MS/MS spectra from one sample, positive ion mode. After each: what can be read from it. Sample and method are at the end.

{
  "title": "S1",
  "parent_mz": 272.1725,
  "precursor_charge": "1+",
  "peakList": [[272.1717, 100, "precursor"], [255.1449, 7, "C11H19N4O3+"], [254.1616, 4, "C11H20N5O2+"], [213.1233, 8, "C10H17N2O3+"], [195.1131, 1], [175.1191, 10, "C6H15N4O2+"], [158.0931, 1], [157.1087, 4, "C6H13N4O+"], [116.0710, 5, "C5H10NO2+"], [112.0870, 3, "C5H10N3+"], [98.0604, 2, "C5H8NO+"], [70.0659, 51, "C4H8N+"], [60.0565, 4]]
}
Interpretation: C11H22N5O3+; most likely C11H21N5O3 as [M+H]+. No structure assigned. Class: Carboxylic acids and derivatives. (p = 0.99). RT = 12.0 min.
Chance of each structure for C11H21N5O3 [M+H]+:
  NC(N)=NCCCC(N)C(=O)N1CCCC1C(=O)O: 40%
  Prolylarginine, N=C(N)NCCCC(NC(=O)C1CCCN1)C(=O)O: 7%
  none of these: 53%

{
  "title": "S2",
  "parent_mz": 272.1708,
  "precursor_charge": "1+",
  "peakList": [[272.1717, 100, "precursor"], [255.1452, 7, "C11H19N4O3+"], [254.1612, 4, "C11H20N5O2+"], [213.1235, 7, "C10H17N2O3+"], [195.1129, 1], [175.1191, 12, "C6H15N4O2+"], [158.0924, 1], [157.1086, 4, "C6H13N4O+"], [116.0710, 5, "C5H10NO2+"], [112.0872, 4, "C5H10N3+"], [98.0606, 2], [70.0659, 56, "C4H8N+"], [60.0564, 4]]
}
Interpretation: C11H22N5O3+; most likely C11H21N5O3 as [M+H]+. No structure assigned. Class: Carboxylic acids and derivatives. (p = 0.99). RT = 11.9 min.
Chance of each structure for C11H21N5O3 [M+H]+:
  NC(N)=NCCCC(N)C(=O)N1CCCC1C(=O)O: 40%
  Prolylarginine, N=C(N)NCCCC(NC(=O)C1CCCN1)C(=O)O: 7%
  none of these: 53%

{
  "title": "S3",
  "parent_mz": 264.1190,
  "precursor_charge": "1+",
  "peakList": [[264.1190, 100, "precursor"], [154.1473, 1], [132.0768, 65, "C4H10N3O2+"], [107.8862, 1], [90.0555, 19, "C3H8NO2+"], [86.1073, 1]]
}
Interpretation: C9H18N3O6+; most likely C9H17N3O6 as [M+H]+. No structure assigned. (p = 0.93). RT = 11.3 min.
Chance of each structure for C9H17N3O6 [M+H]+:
  Creatine riboside, CN(CC(=O)O)C(N)=NC1OC(CO)C(O)C1O: 32%
  CN(CC(=O)OC1OCC(O)C(O)C1O)C(=N)N (in silico): 3%
  none of these: 65%

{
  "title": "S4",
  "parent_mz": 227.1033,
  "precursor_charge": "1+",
  "peakList": [[227.1026, 69, "precursor"], [209.0922, 14, "C10H13N2O3+"], [209.0572, 1], [181.9153, 1], [181.0972, 18, "C9H13N2O2+"], [153.9722, 1], [116.0709, 100, "C5H10NO2+"], [84.0815, 1, "C5H10N+"], [84.0451, 71, "C4H6NO+"], [73.0426, 1], [70.0659, 52, "C4H8N+ pyrrolinium (proline/pyrrolidine immonium)"], [56.0503, 5, "C3H6N+"]]
}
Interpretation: Putatively PyroGlu-Pro (C10H14N2O4, [M+H]+): O=C1CCC(C(=O)N2CCCC2C(=O)O)N1. Belongs to Organic acids and derivatives > Carboxylic acids and derivatives. RT = 11.7 min

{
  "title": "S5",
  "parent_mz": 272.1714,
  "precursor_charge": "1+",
  "peakList": [[272.1716, 100, "precursor"], [255.1448, 8, "C11H19N4O3+"], [254.1615, 4, "C11H20N5O2+"], [213.1234, 8, "C10H17N2O3+"], [195.1134, 1], [175.1192, 13, "C6H15N4O2+"], [158.0927, 1], [157.1083, 4, "C6H13N4O+"], [153.1107, 1], [116.0707, 6, "C5H10NO2+"], [112.0872, 4, "C5H10N3+"], [98.0605, 1], [70.0659, 54, "C4H8N+"], [60.0564, 4]]
}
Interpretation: C11H22N5O3+; most likely C11H21N5O3 as [M+H]+. No structure assigned. Class: Carboxylic acids and derivatives. (p = 0.99). RT = 11.7 min.
Chance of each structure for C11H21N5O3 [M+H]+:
  NC(N)=NCCCC(N)C(=O)N1CCCC1C(=O)O: 40%
  Prolylarginine, N=C(N)NCCCC(NC(=O)C1CCCN1)C(=O)O: 7%
  none of these: 53%

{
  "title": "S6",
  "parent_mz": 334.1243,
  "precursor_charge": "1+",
  "peakList": [[245.0769, 100, "C9H13N2O6+"], [227.0662, 11, "C9H11N2O5+"], [199.0705, 3], [181.0608, 4], [134.0448, 28, "C4H8NO4+"], [90.0556, 94, "C3H8NO2+"], [88.0399, 6, "C3H6NO2+"], [84.0450, 25, "C4H6NO+"], [74.0244, 7, "C2H4NO2+"], [56.0503, 2]]
}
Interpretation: C12H20N3O8+; most likely C12H19N3O8 as [M+H]+. No structure assigned. (p = 0.94). RT = 11.4 min.
Chance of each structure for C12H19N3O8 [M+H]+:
  Glu-Ala-Asp, CC(NC(=O)C(N)CCC(=O)O)C(=O)NC(CC(=O)O)C(=O)O: 8%
  Glu-Asp-Ala, CC(NC(=O)C(CC(=O)O)NC(=O)C(N)CCC(=O)O)C(=O)O: 4%
  none of these: 88%

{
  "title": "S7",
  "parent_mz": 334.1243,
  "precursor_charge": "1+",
  "peakList": [[245.0768, 100, "C9H13N2O6+"], [227.0663, 11, "C9H11N2O5+"], [199.0717, 1], [181.0610, 2], [134.0448, 27, "C4H8NO4+"], [107.8740, 1], [90.0555, 96, "C3H8NO2+"], [88.0398, 6, "C3H6NO2+"], [84.0450, 25, "C4H6NO+"], [77.9392, 1], [75.9600, 1], [74.0244, 7, "C2H4NO2+"], [56.0505, 1]]
}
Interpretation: C12H20N3O8+; most likely C12H19N3O8 as [M+H]+. No structure assigned. (p = 0.94). RT = 11.5 min.
Chance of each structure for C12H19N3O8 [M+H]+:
  Glu-Ala-Asp, CC(NC(=O)C(N)CCC(=O)O)C(=O)NC(CC(=O)O)C(=O)O: 8%
  Glu-Asp-Ala, CC(NC(=O)C(CC(=O)O)NC(=O)C(N)CCC(=O)O)C(=O)O: 4%
  none of these: 88%

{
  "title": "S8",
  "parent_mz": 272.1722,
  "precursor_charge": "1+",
  "peakList": [[272.1717, 100, "precursor"], [255.1454, 7, "C11H19N4O3+"], [254.1613, 4, "C11H20N5O2+"], [213.1232, 9, "C10H17N2O3+"], [195.1121, 2], [175.1193, 12, "C6H15N4O2+"], [158.0926, 2], [157.1085, 4, "C6H13N4O+"], [116.0709, 6, "C5H10NO2+"], [112.0874, 4, "C5H10N3+"], [98.0605, 2, "C5H8NO+"], [73.0846, 1], [70.0659, 51, "C4H8N+"], [60.0564, 4]]
}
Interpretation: C11H22N5O3+; most likely C11H21N5O3 as [M+H]+. No structure assigned. Class: Carboxylic acids and derivatives. (p = 0.98). RT = 11.6 min.
Chance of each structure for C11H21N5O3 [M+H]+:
  NC(N)=NCCCC(N)C(=O)N1CCCC1C(=O)O: 40%
  Prolylarginine, N=C(N)NCCCC(NC(=O)C1CCCN1)C(=O)O: 7%
  none of these: 53%

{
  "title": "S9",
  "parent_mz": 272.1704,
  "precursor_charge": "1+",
  "peakList": [[272.1717, 100, "precursor"], [255.1454, 6, "C11H19N4O3+"], [254.1610, 4, "C11H20N5O2+"], [213.1236, 7, "C10H17N2O3+"], [195.1130, 1], [175.1192, 11, "C6H15N4O2+"], [158.0928, 1], [157.1087, 3, "C6H13N4O+"], [116.0710, 5, "C5H10NO2+"], [112.0875, 3, "C5H10N3+"], [98.0606, 1], [77.9413, 1], [70.0659, 53, "C4H8N+"], [60.0565, 5]]
}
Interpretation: C11H22N5O3+; most likely C11H21N5O3 as [M+H]+. No structure assigned. Class: Carboxylic acids and derivatives. (p = 0.99). RT = 12.0 min.
Chance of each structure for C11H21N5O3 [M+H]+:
  NC(N)=NCCCC(N)C(=O)N1CCCC1C(=O)O: 40%
  Prolylarginine, N=C(N)NCCCC(NC(=O)C1CCCN1)C(=O)O: 7%
  none of these: 53%

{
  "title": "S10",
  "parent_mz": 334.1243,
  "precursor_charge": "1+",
  "peakList": [[300.3647, 5], [245.0767, 97, "C9H13N2O6+"], [227.0654, 13], [152.9201, 2], [134.0449, 29, "C4H8NO4+"], [131.1024, 2], [90.0555, 100, "C3H8NO2+"], [88.0402, 8, "C3H6NO2+"], [84.0450, 28, "C4H6NO+"], [83.0219, 2], [83.0167, 2], [76.1018, 2], [74.0243, 8, "C2H4NO2+"], [56.0504, 2]]
}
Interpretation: C12H20N3O8+; most likely C12H19N3O8 as [M+H]+. No structure assigned. (p = 0.94). RT = 11.5 min.
Chance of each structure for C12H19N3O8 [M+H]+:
  Glu-Ala-Asp, CC(NC(=O)C(N)CCC(=O)O)C(=O)NC(CC(=O)O)C(=O)O: 8%
  Glu-Asp-Ala, CC(NC(=O)C(CC(=O)O)NC(=O)C(N)CCC(=O)O)C(=O)O: 4%
  none of these: 88%

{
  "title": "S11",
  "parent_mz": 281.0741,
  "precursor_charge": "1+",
  "peakList": [[281.0743, 100, "precursor"], [152.0317, 4, "C5H7NNaO3+"], [147.8798, 1], [132.0844, 1], [124.0376, 1, "C4H7NNaO2+"], [122.1367, 1], [109.9360, 1], [94.9771, 1], [78.9877, 1], [77.9501, 1], [50.0154, 1, "C4H2+•"]]
}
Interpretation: Ion formula C10H14N2NaO6+; adduct and structure open. Class: Carboxylic acids and derivatives. Another ion of the same compound would help confirm this. (p = 0.97). RT = 11.3 min

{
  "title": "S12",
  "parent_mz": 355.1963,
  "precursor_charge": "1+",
  "peakList": [[355.1983, 100, "precursor"], [300.3165, 1], [258.1457, 2], [240.1342, 47, "C11H18N3O3+"], [226.1189, 1], [223.1080, 1], [222.1239, 7, "C11H16N3O2+"], [195.1134, 1], [129.1024, 47, "C6H13N2O+"], [116.0709, 25, "C5H10NO2+"], [84.0814, 56, "C5H10N+"], [84.0452, 6, "C4H6NO+"], [70.0659, 21, "C4H8N+"], [56.0503, 4, "C3H6N+"]]
}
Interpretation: C16H27N4O5+; most likely C16H26N4O5 as [M+H]+. No structure assigned. (p = 0.95). RT = 11.2 min.
Chance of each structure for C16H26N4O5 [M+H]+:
  NCCCCC(NC(=O)C1CCC(=O)N1)C(=O)N1CCCC1C(=O)O (in silico): 21%
  none of these: 79%

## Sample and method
Sample origin: Homo sapiens
Instrument: Thermo Q Exactive HF hybrid Orbitrap
Sample: clinical group: peanut allergic; time: infancy; material: feces; allergic infant: Allergic infant; chromatography: HILIC; SeQuant ZIC-pHILIC (150 x 2.1 mm,5um)
Data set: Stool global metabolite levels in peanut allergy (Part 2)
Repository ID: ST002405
